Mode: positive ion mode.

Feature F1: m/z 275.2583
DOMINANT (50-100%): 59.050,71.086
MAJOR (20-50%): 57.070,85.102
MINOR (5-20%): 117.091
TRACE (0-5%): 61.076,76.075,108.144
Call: Ion C16H35O3+, likely [M+H]+ of C16H34O3; structure open. Retention 6 s. Collision energy 35.
Structure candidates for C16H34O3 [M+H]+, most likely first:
- 1-(1-decoxypropan-2-yloxy)propan-2-ol, CCCCCCCCCCOCC(C)OCC(C)O 0.11
- CC(C)CCCC(C)CCOCC(C)OCC(C)O (in silico) 0.08
- none of these 0.81
Peaks:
- 117.091 C6H13O2+
- 85.102 C6H13+
- 71.086 C5H11+
- 59.050 C3H7O+
- 57.070 C4H9+

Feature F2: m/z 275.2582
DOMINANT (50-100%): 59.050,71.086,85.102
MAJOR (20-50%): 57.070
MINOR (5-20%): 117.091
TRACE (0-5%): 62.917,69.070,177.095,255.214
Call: Ion C16H35O3+, likely [M+H]+ of C16H34O3; structure open. Retention 1 s. Collision energy 35.
Structure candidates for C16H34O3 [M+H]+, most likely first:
- 1-(1-decoxypropan-2-yloxy)propan-2-ol, CCCCCCCCCCOCC(C)OCC(C)O 0.11
- CC(C)CCCC(C)CCOCC(C)OCC(C)O (in silico) 0.08
- none of these 0.81
Peaks:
- 117.091 C6H13O2+
- 85.102 C6H13+
- 71.086 C5H11+
- 69.070 C5H9+
- 59.050 C3H7O+
- 57.070 C4H9+

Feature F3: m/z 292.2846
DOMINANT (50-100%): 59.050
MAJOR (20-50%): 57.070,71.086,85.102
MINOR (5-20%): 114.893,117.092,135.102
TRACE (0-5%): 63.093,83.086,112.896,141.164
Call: Ion C16H38NO3+, likely [M+NH4]+ of C16H34O3; structure open. Retention 2 s. Collision energy 35.
Peaks:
- 135.102 C6H15O3+
- 117.092 C6H13O2+
- 85.102 C6H13+
- 71.086 C5H11+
- 59.050 C3H7O+
- 57.070 C4H9+

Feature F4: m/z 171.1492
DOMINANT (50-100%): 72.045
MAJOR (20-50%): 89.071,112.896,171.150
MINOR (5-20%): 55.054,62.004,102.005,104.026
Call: Ion C9H19N2O+, likely [M+H]+ of C9H18N2O; structure open. Retention 4 s. Collision energy 35.
Structure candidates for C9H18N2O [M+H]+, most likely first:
- 3-Cyclohexyl-1,1-dimethylurea, CN(C)C(=O)NC1CCCCC1 0.19
- none of these 0.81
Peaks:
- 171.150 C9H19N2O+ precursor
- 89.071 C3H9N2O+ (C6H10 lost)
- 72.045 C3H6NO+ (C6H13N lost)
- 55.054 C4H7+

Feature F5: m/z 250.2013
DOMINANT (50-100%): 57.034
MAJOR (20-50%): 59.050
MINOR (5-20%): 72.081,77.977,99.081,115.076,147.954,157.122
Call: Tentative composition C12H28NO4+. Retention 5 s. Collision energy 35.
Peaks:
- 157.122 C9H17O2+ (C3H11NO2 lost)
- 115.076 C6H11O2+
- 99.081 C6H11O+
- 59.050 C3H7O+
- 57.034 C3H5O+

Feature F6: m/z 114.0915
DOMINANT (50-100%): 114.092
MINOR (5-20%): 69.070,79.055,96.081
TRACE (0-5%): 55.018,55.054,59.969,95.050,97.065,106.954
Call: Ion formula C6H12NO+; adduct and structure open. Retention 1 s. Collision energy 35.
Peaks:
- 114.092 C6H12NO+ precursor
- 97.065 C6H9O+ (NH3 lost)
- 96.081 C6H10N+ (H2O lost)
- 79.055 C6H7+ (H2O + NH3 lost)
- 69.070 C5H9+ (CH3NO lost)
- 55.054 C4H7+ (C2H5NO lost)
- 55.018 C3H3O+ (C3H9N lost)

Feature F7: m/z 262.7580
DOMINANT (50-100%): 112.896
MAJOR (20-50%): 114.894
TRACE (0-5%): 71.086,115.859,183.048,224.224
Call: Unassigned. Retention 3 s. Collision energy 35.

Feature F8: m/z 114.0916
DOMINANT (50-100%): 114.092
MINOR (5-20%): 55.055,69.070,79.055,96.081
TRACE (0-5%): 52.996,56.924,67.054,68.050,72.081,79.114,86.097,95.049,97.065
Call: Ion formula C6H12NO+; adduct and structure open. Retention 7 s. Collision energy 35.
Peaks:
- 114.092 C6H12NO+ precursor
- 97.065 C6H9O+ (NH3 lost)
- 96.081 C6H10N+ (H2O lost)
- 86.097 C5H12N+ (CO lost)
- 79.055 C6H7+ (H2O + NH3 lost)
- 72.081 C4H10N+ (C2H2O lost)
- 69.070 C5H9+ (CH3NO lost)
- 68.050 C4H6N+ (C2H6O lost)
- 67.054 C5H7+ (CH5NO lost)
- 55.055 C4H7+ (C2H5NO lost)

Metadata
Source: Vibrio cholerae
Mass spectrometer: Thermo Fusion Orbitrap
Material: bacterial cells
Strain: N16961 background
Method: hilic pos
Sample: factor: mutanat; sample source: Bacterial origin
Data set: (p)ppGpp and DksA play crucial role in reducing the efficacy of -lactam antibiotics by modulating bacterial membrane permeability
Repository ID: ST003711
